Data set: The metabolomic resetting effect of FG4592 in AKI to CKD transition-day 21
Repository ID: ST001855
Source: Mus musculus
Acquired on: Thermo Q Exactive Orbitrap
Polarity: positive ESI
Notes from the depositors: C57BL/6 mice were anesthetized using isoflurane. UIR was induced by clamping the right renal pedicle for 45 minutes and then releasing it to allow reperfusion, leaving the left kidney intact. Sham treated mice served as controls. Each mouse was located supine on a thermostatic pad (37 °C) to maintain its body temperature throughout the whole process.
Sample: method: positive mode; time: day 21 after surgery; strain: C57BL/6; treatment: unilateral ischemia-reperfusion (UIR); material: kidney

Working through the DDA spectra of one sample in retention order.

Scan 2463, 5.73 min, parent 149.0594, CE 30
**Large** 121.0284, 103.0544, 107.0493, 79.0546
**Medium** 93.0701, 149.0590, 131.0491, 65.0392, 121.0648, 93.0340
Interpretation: Ion formula C9H9O2+; adduct and structure open. Confidence 1.00.
Assigned peaks: 65.0392 = C5H5+ (loss of C4H4O2) | 79.0546 = C6H7+ (loss of C3H2O2) | 93.0340 = C6H5O+ (loss of C3H4O) | 93.0701 = C7H9+ (loss of C2O2) | 103.0544 = C8H7+ (loss of CH2O2) | 107.0493 = C7H7O+ (loss of C2H2O) | 121.0284 = C7H5O2+ (loss of C2H4) | 121.0648 = C8H9O+ (loss of CO) | 131.0491 = C9H7O+ (loss of H2O) | 149.0590 = C9H9O2+ (precursor)

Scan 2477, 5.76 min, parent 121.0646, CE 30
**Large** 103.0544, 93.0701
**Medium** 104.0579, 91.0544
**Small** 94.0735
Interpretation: Ion formula C8H9O+; adduct and structure open. Confidence 1.00.
Assigned peaks: 91.0544 = C7H7+ (loss of CH2O) | 93.0701 = C7H9+ (loss of CO) | 103.0544 = C8H7+ (loss of H2O)

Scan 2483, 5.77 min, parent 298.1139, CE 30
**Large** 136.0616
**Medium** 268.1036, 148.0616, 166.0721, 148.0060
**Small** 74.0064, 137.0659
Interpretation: Ion formula C11H16N5O5+; adduct and structure open. Likely class: Purine nucleosides. Confidence 1.00.
Assigned peaks: 136.0616 = C5H6N5+ (loss of C6H10O5) | 166.0721 = C6H8N5O+ (loss of C5H8O4) | 268.1036 = C10H14N5O4+ (loss of CH2O)

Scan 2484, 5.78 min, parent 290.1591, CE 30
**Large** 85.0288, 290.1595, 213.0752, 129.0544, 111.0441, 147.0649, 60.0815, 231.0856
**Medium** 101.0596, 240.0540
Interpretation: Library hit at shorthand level: CAR 6:1;O2 | C13H23NO6 | [M+H]+. The places of the oxygens and of any double bond are not determined. Belongs to acylcarnitine.
Assigned peaks: 60.0815 = C3H10N+ | 85.0288 = C4H5O2+ | 111.0441 = C6H7O2+ (loss of C7H17NO4) | 129.0544 = C6H9O3+ (loss of C7H15NO3) | 213.0752 = C10H13O5+ (loss of C3H11NO) | 290.1595 = C13H24NO6+ (precursor)

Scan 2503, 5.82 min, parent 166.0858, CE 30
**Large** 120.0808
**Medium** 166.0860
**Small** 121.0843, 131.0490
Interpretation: [M+H]+, C9H11NO2, NC(Cc1ccccc1)C(=O)O, Phenylalanine [level 2]. (Organic acids and derivatives / Carboxylic acids and derivatives).
Assigned peaks: 120.0808 = C8H10N+ (loss of CH2O2) | 131.0490 = C9H7O+ (loss of H2O + NH3) | 166.0860 = C9H12NO2+ (precursor)

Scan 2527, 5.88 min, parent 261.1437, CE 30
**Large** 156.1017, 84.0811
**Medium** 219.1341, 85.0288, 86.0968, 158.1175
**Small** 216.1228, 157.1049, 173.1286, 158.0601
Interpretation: Likely formula C11H20N2O5 ([M+H]+, ion C11H21N2O5+). Likely class: Carboxylic acids and derivatives. Confidence 0.96.
Assigned peaks: 84.0811 = C5H10N+ (loss of C6H11NO5) | 85.0288 = C4H5O2+ (loss of C7H16N2O3) | 86.0968 = C5H12N+ (loss of C6H9NO5) | 156.1017 = C8H14NO2+ (loss of C3H7NO3) | 158.1175 = C8H16NO2+ (loss of C3H5NO3) | 173.1286 = C8H17N2O2+ (loss of C3H4O3) | 216.1228 = C10H18NO4+ (loss of CH3NO) | 219.1341 = C9H19N2O4+ (loss of C2H2O)
Ranked candidates for C11H20N2O5 [M+H]+: CC(=O)NC(CCCCNC(=O)C(C)O)C(=O)O (in silico), p=0.13 | something else, p=0.87

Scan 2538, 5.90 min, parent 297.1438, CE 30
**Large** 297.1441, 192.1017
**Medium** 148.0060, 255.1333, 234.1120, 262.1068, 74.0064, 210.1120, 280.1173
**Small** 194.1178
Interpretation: Ion formula C14H21N2O5+; adduct and structure open. Another ion of the same compound would help confirm this. Confidence 0.95.
Assigned peaks: 192.1017 = C11H14NO2+ (loss of C3H7NO3) | 194.1178 = C11H16NO2+ (loss of C3H5NO3) | 210.1120 = C11H16NO3+ (loss of C3H5NO2) | 234.1120 = C13H16NO3+ (loss of CH5NO2) | 262.1068 = C14H16NO4+ (loss of H2O + NH3) | 297.1441 = C14H21N2O5+ (precursor)

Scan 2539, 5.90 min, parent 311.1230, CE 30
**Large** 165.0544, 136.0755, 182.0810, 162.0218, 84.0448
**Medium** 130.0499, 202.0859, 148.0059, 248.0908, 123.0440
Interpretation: Level 3: C14H18N2O6 | [M+H]+ | Glutamyltyrosine or isomer | NC(CCC(=O)NC(Cc1ccc(O)cc1)C(=O)O)C(=O)O. (Carboxylic acids and derivatives).
Assigned peaks: 84.0448 = C4H6NO+ | 123.0440 = C7H7O2+ (loss of C7H12N2O4) | 130.0499 = C5H8NO3+ (loss of C9H11NO3) | 136.0755 = C8H10NO+ (loss of C6H9NO5) | 165.0544 = C9H9O3+ (loss of C5H10N2O3) | 182.0810 = C9H12NO3+ (loss of C5H7NO3) | 202.0859 = C12H12NO2+ (loss of C2H7NO4)

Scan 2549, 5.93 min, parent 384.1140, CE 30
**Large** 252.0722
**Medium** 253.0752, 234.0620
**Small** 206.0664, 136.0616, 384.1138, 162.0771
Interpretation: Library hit: S-N6-succinyladenosine; C14H17N5O8; [M+H]+; O=C(O)CC(Nc1ncnc2c1ncn2C1OC(CO)C(O)C1O)C(=O)O. Belongs to Nucleosides, nucleotides, and analogues > Purine nucleosides.
Assigned peaks: 206.0664 = C7H12NO6+ (loss of C7H6N4O2) | 384.1138 = C14H18N5O8+ (precursor)

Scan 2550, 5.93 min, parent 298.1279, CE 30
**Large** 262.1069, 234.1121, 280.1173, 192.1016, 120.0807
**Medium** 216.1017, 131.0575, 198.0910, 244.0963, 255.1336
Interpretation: Likely formula C14H19NO6 ([M+H]+, ion C14H20NO6+). Likely class: Carboxylic acids and derivatives. Confidence 0.95.
Assigned peaks: 120.0807 = C8H10N+ (loss of C6H10O6) | 192.1016 = C11H14NO2+ (loss of C3H6O4) | 198.0910 = C13H12NO+ (loss of CH8O5) | 216.1017 = C13H14NO2+ (loss of CH6O4) | 234.1121 = C13H16NO3+ (loss of CH2O2 + H2O) | 244.0963 = C14H14NO3+ (loss of 3 H2O) | 262.1069 = C14H16NO4+ (loss of 2 H2O)
Ranked candidates for C14H19NO6 [M+H]+: O=C(O)C(Cc1ccccc1)NCC1(O)OCC(O)C1O, p=0.24 | O=C(O)C(Cc1ccccc1)NCC(=O)C(O)C(O)CO, p=0.19 | something else, p=0.57

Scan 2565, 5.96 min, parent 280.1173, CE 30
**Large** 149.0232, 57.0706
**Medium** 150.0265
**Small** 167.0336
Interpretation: Ion formula C14H18NO5+; adduct and structure open. Confidence 0.99.
Assigned peaks: 57.0706 = C4H9+ | 149.0232 = C8H5O3+ (loss of C6H13NO2)

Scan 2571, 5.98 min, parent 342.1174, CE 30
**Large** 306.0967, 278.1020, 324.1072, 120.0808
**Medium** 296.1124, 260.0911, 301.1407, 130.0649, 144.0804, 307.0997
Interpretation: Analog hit: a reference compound | O=CC(NC(Cc1ccccc1)C(=O)O)C(O)C(O)C(O)CO | [M+H]+ | delta +13.9793 | +O -H2. Likely C15H19NO8, observed as [M+H]+. Treat the relationship as a lead only.
Assigned peaks: 120.0808 = C8H10N+ | 130.0649 = C9H8N+ | 144.0804 = C10H10N+ (loss of C5H10O8) | 278.1020 = C14H16NO5+ (loss of CH2O2 + H2O) | 296.1124 = C14H18NO6+ (loss of CH2O2) | 306.0967 = C15H16NO6+ (loss of 2 H2O) | 324.1072 = C15H18NO7+ (loss of H2O)

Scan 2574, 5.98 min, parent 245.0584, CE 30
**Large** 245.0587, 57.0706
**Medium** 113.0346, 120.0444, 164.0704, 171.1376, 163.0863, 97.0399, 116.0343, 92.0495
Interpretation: C9H13N2O4S+ fits the precursor and fragments; [M+H]+ of C9H12N2O4S. Structure not assigned.
Assigned peaks: 57.0706 = C4H9+ (loss of C5H4N2O4S) | 92.0495 = C6H6N+ (loss of C3H7NO4S) | 97.0399 = C4H5N2O+ (loss of C5H8O3S) | 113.0346 = C4H5N2O2+ (loss of C5H8O2S) | 116.0343 = C4H6NO3+ (loss of C5H7NOS) | 120.0444 = C7H6NO+ (loss of C2H7NO3S) | 163.0863 = C9H11N2O+ (loss of H2O3S) | 164.0704 = C9H10NO2+ (loss of H3NO2S) | 245.0587 = C9H13N2O4S+ (precursor)

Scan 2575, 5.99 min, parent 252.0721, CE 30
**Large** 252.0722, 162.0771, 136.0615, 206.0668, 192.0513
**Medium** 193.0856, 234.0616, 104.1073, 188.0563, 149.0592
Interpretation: Ion formula C9H10N5O4+; adduct and structure open. Likely class: Carboxylic acids and derivatives. Confidence 1.00.
Assigned peaks: 149.0592 = C7H7N3O+• | 162.0771 = C7H8N5+ (loss of C2H2O4) | 188.0563 = C8H6N5O+ (loss of CH2O2 + H2O) | 192.0513 = C7H6N5O2+ (loss of C2H4O2) | 206.0668 = C8H8N5O2+ (loss of CH2O2) | 252.0722 = C9H10N5O4+ (precursor)

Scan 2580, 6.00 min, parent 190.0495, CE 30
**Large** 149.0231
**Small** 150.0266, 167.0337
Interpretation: Tentative composition C10H8NO3+. Confidence 0.57.
Assigned peaks: 149.0231 = C8H5O3+ (loss of C2H3N)

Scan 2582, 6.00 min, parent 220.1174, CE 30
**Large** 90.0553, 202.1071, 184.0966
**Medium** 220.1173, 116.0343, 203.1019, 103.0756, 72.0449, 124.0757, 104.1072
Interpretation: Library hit: pantothenic acid; C9H17NO5; [M+H]+; C(CC(=O)O)NC(=O)C(O)C(C)(C)CO. Belongs to Organooxygen compounds.
Assigned peaks: 72.0449 = C3H6NO+ (loss of C6H12O4) | 90.0553 = C3H8NO2+ (loss of C6H10O3) | 103.0756 = C5H11O2+ (*C(O)C(C)(C)CO) | 116.0343 = C4H6NO3+ (*C(=O)NCCC(=O)O) | 124.0757 = C7H10NO+ (loss of C2H8O4) | 184.0966 = C9H14NO3+ (loss of 2 H2O) | 202.1071 = C9H16NO4+ (loss of H2O) | 220.1173 = C9H18NO5+ (precursor)

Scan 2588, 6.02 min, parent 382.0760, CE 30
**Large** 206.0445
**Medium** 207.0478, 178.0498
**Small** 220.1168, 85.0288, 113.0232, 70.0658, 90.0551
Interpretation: Likely formula C16H15NO10 ([M+H]+, ion C16H16NO10+). Likely class: Organooxygen compounds. Confidence 0.98.
Assigned peaks: 178.0498 = C9H8NO3+ | 206.0445 = C10H8NO4+ (loss of C6H8O6)

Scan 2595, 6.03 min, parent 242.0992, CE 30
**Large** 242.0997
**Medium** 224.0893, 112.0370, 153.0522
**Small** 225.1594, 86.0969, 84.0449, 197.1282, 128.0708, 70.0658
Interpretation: Level 3: C9H17NO5 | [M+Na]+ | pantothenic acid or isomer | CC(C)(CO)C(O)C(=O)NCCC(=O)O. Compound class: Organic oxygen compounds > Organooxygen compounds.
Assigned peaks: 112.0370 = C3H7NNaO2+ (loss of C6H10O3) | 153.0522 = C6H10NaO3+ (loss of C3H7NO2) | 224.0893 = C9H15NNaO4+ (loss of H2O) | 242.0997 = C9H17NNaO5+ (precursor)

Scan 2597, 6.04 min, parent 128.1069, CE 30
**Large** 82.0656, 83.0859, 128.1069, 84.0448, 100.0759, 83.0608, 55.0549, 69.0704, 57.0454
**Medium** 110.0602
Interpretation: Ion formula C7H14NO+; adduct and structure open. Confidence 1.00.
Assigned peaks: 55.0549 = C4H7+ (loss of C3H7NO) | 69.0704 = C5H9+ (loss of C2H5NO) | 82.0656 = C5H8N+ (loss of C2H6O) | 83.0859 = C6H11+ (loss of CH3NO) | 84.0448 = C4H6NO+ (loss of C3H8) | 100.0759 = C5H10NO+ (loss of C2H4) | 128.1069 = C7H14NO+ (precursor)

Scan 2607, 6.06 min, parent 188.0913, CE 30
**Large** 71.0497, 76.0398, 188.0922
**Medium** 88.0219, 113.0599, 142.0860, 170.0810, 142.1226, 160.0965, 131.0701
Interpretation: Ion formula C8H14NO4+; adduct and structure open. Likely class: Carboxylic acids and derivatives. Confidence 1.00.
Assigned peaks: 71.0497 = C4H7O+ (loss of C4H7NO3) | 76.0398 = C2H6NO2+ (loss of C6H8O2) | 113.0599 = C6H9O2+ (loss of C2H5NO2) | 131.0701 = C6H11O3+ (loss of C2H3NO) | 142.0860 = C7H12NO2+ (loss of CH2O2) | 160.0965 = C7H14NO3+ (loss of CO) | 170.0810 = C8H12NO3+ (loss of H2O) | 188.0922 = C8H14NO4+ (precursor)
Ranked candidates for C8H13NO4 [M+H]+: CCCC(=O)CC(=O)NCC(=O)O (in silico), p=0.08 | 2-[[2-(oxolan-2-yl)acetyl]amino]acetic acid, O=C(O)CNC(=O)CC1CCCO1, p=0.07 | something else, p=0.85

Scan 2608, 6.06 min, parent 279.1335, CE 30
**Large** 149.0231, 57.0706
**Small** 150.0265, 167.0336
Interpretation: Ion formula C14H19N2O4+; adduct and structure open. Confidence 0.99.
Assigned peaks: 57.0706 = C4H9+ | 149.0231 = C8H5O3+ (loss of C6H14N2O)

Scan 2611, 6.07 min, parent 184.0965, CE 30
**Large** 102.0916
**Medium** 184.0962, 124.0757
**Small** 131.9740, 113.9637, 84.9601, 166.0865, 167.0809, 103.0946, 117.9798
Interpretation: Ion formula C9H14NO3+; adduct and structure open. Confidence 0.99.
Assigned peaks: 102.0916 = C5H12NO+ (loss of C4H2O2) | 124.0757 = C7H10NO+ (loss of C2H4O2) | 184.0962 = C9H14NO3+ (precursor)

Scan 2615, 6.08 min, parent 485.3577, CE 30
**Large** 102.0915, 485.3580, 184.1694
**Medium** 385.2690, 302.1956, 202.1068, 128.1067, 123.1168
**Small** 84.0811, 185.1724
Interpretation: Likely formula C26H48N2O6 ([M+H]+, ion C26H49N2O6+). Likely class: Piperidines. Confidence 0.99.
Assigned peaks: 84.0811 = C5H10N+ | 102.0915 = C5H12NO+ | 123.1168 = C9H15+ | 128.1067 = C7H14NO+ | 184.1694 = C11H22NO+ | 202.1068 = C9H16NO4+ | 302.1956 = C15H28NO5+ (loss of C11H21NO) | 385.2690 = C20H37N2O5+ (loss of C6H12O) | 485.3580 = C26H49N2O6+ (precursor)
Ranked candidates for C26H48N2O6 [M+H]+: CC1(C)CC(OC(=O)CCC(=O)OC2CC(C)(C)N(CCO)C(C)(C)C2)CC(C)(C)N1CCO, p=0.49 | CCON1C(C)(C)CC(OC(=O)CCC(=O)OC2CC(C)(C)N(OCC)C(C)(C)C2)CC1(C)C, p=0.05 | something else, p=0.46

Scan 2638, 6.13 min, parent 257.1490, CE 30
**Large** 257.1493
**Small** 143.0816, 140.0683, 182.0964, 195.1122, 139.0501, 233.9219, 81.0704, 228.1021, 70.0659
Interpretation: Ion formula C12H21N2O4+; adduct and structure open. Another ion of the same compound would help confirm this. Confidence 0.91.
Assigned peaks: 70.0659 = C4H8N+ (loss of C8H13NO4) | 81.0704 = C6H9+ (loss of C6H12N2O4) | 139.0501 = C6H7N2O2+ (loss of C6H14O2) | 143.0816 = C6H11N2O2+ (loss of C6H10O2) | 195.1122 = C10H15N2O2+ (loss of C2H6O2) | 257.1493 = C12H21N2O4+ (precursor)

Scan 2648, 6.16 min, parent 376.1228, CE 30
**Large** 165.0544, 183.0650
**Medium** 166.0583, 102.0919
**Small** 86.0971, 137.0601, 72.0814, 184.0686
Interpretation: Likely formula C15H18O10 ([M+NH4]+, ion C15H22NO10+). Likely class: Organooxygen compounds. Confidence 0.99.
Assigned peaks: 137.0601 = C8H9O2+ | 165.0544 = C9H9O3+ | 183.0650 = C9H11O4+ (loss of C6H11NO6)
Ranked candidates for C15H18O10 [M+NH4]+: O=C(O)CCc1cc(O)cc(OC2OC(C(=O)O)C(O)C(O)C2O)c1, p=0.08 | O=C(CCc1cc(O)cc(O)c1)OC1OC(C(=O)O)C(O)C(O)C1O (in silico), p=0.03 | something else, p=0.89

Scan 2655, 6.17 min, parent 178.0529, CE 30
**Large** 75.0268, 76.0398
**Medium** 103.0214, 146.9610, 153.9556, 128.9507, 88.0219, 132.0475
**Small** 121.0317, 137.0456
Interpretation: Likely formula C6H11NO3S ([M+H]+, ion C6H12NO3S+). Likely class: Carboxylic acids and derivatives. Confidence 0.99.
Assigned peaks: 75.0268 = C3H7S+ (loss of C3H5NO3) | 76.0398 = C2H6NO2+ (loss of C4H6OS) | 88.0219 = C3H6NS+ (loss of C3H6O3) | 103.0214 = C4H7OS+ (loss of C2H5NO2) | 121.0317 = C4H9O2S+ (loss of C2H3NO) | 132.0475 = C5H10NOS+ (loss of CH2O2)

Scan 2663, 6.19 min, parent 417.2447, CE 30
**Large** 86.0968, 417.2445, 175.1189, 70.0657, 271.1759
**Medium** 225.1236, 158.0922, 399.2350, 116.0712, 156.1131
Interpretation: Likely formula C17H32N6O6 ([M+H]+, ion C17H33N6O6+). Likely class: Polypeptides. Confidence 0.97.
Assigned peaks: 70.0657 = C4H8N+ | 86.0968 = C5H12N+ | 116.0712 = C5H10NO2+ | 156.1131 = C7H14N3O+ | 158.0922 = C6H12N3O2+ | 175.1189 = C6H15N4O2+ | 225.1236 = C11H17N2O3+ (loss of C6H16N4O3) | 271.1759 = C12H23N4O3+ (loss of C5H10N2O3) | 399.2350 = C17H31N6O5+ (loss of H2O) | 417.2445 = C17H33N6O6+ (precursor)

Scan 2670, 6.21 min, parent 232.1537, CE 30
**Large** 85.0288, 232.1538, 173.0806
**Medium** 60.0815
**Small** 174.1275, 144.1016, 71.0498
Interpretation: Lipid CAR 4:0 (C11H21NO4, [M+H]+), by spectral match. Class: acylcarnitine.
Assigned peaks: 60.0815 = C3H10N+ (loss of C8H12O4) | 71.0498 = C4H7O+ (loss of C7H15NO3) | 85.0288 = C4H5O2+ (loss of C7H17NO2) | 144.1016 = C7H14NO2+ (loss of C4H8O2) | 173.0806 = C8H13O4+ (loss of C3H9N) | 232.1538 = C11H22NO4+ (precursor)

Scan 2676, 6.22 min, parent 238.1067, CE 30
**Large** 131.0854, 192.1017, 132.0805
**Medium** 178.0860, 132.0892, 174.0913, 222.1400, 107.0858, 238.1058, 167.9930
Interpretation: Tentative composition C12H16NO4+. Confidence 0.90.
Assigned peaks: 107.0858 = C8H11+ (loss of C4H5NO4) | 131.0854 = C10H11+ (loss of C2H5NO4) | 132.0805 = C9H10N+ (loss of C3H6O4) | 174.0913 = C11H12NO+ (loss of CH2O2 + H2O) | 178.0860 = C10H12NO2+ (loss of C2H4O2) | 192.1017 = C11H14NO2+ (loss of CH2O2) | 238.1058 = C12H16NO4+ (precursor)

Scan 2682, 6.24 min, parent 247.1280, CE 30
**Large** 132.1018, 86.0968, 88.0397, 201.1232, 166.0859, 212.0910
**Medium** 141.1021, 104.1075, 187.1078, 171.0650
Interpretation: Likely formula C10H18N2O5 ([M+H]+, ion C10H19N2O5+). Likely class: Carboxylic acids and derivatives. Confidence 0.98.
Assigned peaks: 86.0968 = C5H12N+ (loss of C5H7NO5) | 88.0397 = C3H6NO2+ (loss of C7H13NO3) | 104.1075 = C5H14NO+ (loss of C5H5NO4) | 132.1018 = C6H14NO2+ (loss of C4H5NO3) | 141.1021 = C7H13N2O+ (loss of C3H6O4) | 166.0859 = C9H12NO2+ (loss of CH7NO3) | 171.0650 = C8H11O4+ (loss of C2H8N2O) | 187.1078 = C8H15N2O3+ (loss of C2H4O2) | 201.1232 = C9H17N2O3+ (loss of CH2O2)
Ranked candidates for C10H18N2O5 [M+H]+: Asp-Ile, CCC(C)C(NC(=O)C(N)CC(=O)O)C(=O)O, p=0.09 | aspartylleucine, CC(C)CC(NC(=O)C(N)CC(=O)O)C(=O)O, p=0.04 | something else, p=0.87

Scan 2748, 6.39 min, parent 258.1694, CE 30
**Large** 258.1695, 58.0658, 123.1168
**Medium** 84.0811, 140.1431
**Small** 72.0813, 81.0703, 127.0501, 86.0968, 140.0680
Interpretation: Likely formula C13H23NO4 ([M+H]+, ion C13H24NO4+). Confidence 0.98.
Assigned peaks: 58.0658 = C3H8N+ | 72.0813 = C4H10N+ (loss of C9H14O4) | 81.0703 = C6H9+ (loss of C7H15NO4) | 84.0811 = C5H10N+ (loss of C8H14O4) | 86.0968 = C5H12N+ (loss of C8H12O4) | 123.1168 = C9H15+ (loss of C4H9NO4) | 140.1431 = C9H18N+ (loss of C4H6O4) | 258.1695 = C13H24NO4+ (precursor)
Ranked candidates for C13H23NO4 [M+H]+: 4-oxo-4-(2,2,6,6-tetramethylpiperidin-4-yl)oxybutanoic acid, CC1(C)CC(OC(=O)CCC(=O)O)CC(C)(C)N1, p=0.39 | COC(=O)CC(=O)OC1CC(C)(C)NC(C)(C)C1, p=0.07 | something else, p=0.54

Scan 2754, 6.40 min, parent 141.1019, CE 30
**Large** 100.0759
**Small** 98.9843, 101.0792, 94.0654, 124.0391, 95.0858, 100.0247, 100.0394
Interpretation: Ion formula C7H13N2O+; adduct and structure open. Confidence 1.00.
Assigned peaks: 100.0759 = C5H10NO+ (loss of C2H3N)

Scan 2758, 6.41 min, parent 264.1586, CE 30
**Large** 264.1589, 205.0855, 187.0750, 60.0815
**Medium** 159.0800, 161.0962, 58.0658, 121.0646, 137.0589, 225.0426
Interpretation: Ion formula C15H22NO3+; adduct and structure open. Confidence 1.00.
Assigned peaks: 58.0658 = C3H8N+ | 60.0815 = C3H10N+ | 121.0646 = C8H9O+ (loss of C7H13NO2) | 159.0800 = C11H11O+ (loss of C4H11NO2) | 161.0962 = C11H13O+ (loss of C4H9NO2) | 187.0750 = C12H11O2+ (loss of C3H11NO) | 205.0855 = C12H13O3+ (loss of C3H9N) | 264.1589 = C15H22NO3+ (precursor)

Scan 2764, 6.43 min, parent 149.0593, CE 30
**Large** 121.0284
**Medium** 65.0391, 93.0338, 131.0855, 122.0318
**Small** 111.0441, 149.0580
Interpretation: Ion formula C9H9O2+; adduct and structure open. Confidence 1.00.
Assigned peaks: 65.0391 = C5H5+ (loss of C4H4O2) | 93.0338 = C6H5O+ (loss of C3H4O) | 121.0284 = C7H5O2+ (loss of C2H4)

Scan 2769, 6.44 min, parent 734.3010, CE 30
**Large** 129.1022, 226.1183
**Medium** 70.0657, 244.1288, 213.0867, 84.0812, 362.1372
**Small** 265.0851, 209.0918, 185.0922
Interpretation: Ion formula C29H48N7O13S+; adduct and structure open. Likely class: Polypeptides. Confidence 0.95.
Assigned peaks: 70.0657 = C4H8N+ | 84.0812 = C5H10N+ | 129.1022 = C6H13N2O+ | 185.0922 = C8H13N2O3+ | 209.0918 = C10H13N2O3+ | 213.0867 = C9H13N2O4+ | 226.1183 = C10H16N3O3+ | 244.1288 = C10H18N3O4+ | 362.1372 = C18H16N7O2+

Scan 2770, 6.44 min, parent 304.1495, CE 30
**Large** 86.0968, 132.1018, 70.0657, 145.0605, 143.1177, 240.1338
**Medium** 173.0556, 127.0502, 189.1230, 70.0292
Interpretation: Likely formula C12H21N3O6 ([M+H]+, ion C12H22N3O6+). Likely class: Polypeptides. Confidence 0.96.
Assigned peaks: 70.0292 = C3H4NO+ | 70.0657 = C4H8N+ | 86.0968 = C5H12N+ | 127.0502 = C5H7N2O2+ (loss of C7H15NO4) | 132.1018 = C6H14NO2+ (loss of C6H8N2O4) | 143.1177 = C7H15N2O+ (loss of C5H7NO5) | 145.0605 = C5H9N2O3+ (loss of C7H13NO3) | 173.0556 = C6H9N2O4+ (loss of C6H13NO2) | 189.1230 = C8H17N2O3+ (loss of C4H5NO3) | 240.1338 = C11H18N3O3+ (loss of CH2O2 + H2O)
Ranked candidates for C12H21N3O6 [M+H]+: Asp-Gly-Leu, CC(C)CC(NC(=O)CNC(=O)C(N)CC(=O)O)C(=O)O, p=0.16 | Asp-Gly-Ile, CCC(C)C(NC(=O)CNC(=O)C(N)CC(=O)O)C(=O)O, p=0.09 | something else, p=0.75

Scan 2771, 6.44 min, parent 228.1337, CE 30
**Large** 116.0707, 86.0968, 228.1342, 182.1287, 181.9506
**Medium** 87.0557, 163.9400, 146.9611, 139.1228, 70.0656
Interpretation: Tentative composition C10H18N3O3+. Confidence 0.53.
Assigned peaks: 70.0656 = C4H8N+ (loss of C6H10N2O3) | 86.0968 = C5H12N+ (loss of C5H6N2O3) | 87.0557 = C3H7N2O+ (loss of C7H11NO2) | 116.0707 = C5H10NO2+ (loss of C5H8N2O) | 139.1228 = C8H15N2+ (loss of C2H3NO3) | 182.1287 = C9H16N3O+ (loss of CH2O2) | 228.1342 = C10H18N3O3+ (precursor)

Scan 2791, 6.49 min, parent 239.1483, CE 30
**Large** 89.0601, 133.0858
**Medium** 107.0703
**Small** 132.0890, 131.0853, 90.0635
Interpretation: Ion formula C10H23O6+; adduct and structure open. Likely class: Organooxygen compounds. May be an in-source fragment. Confidence 1.00.
Assigned peaks: 89.0601 = C4H9O2+ (loss of C6H14O4) | 107.0703 = C4H11O3+ (loss of C6H12O3) | 133.0858 = C6H13O3+ (loss of C4H10O3)
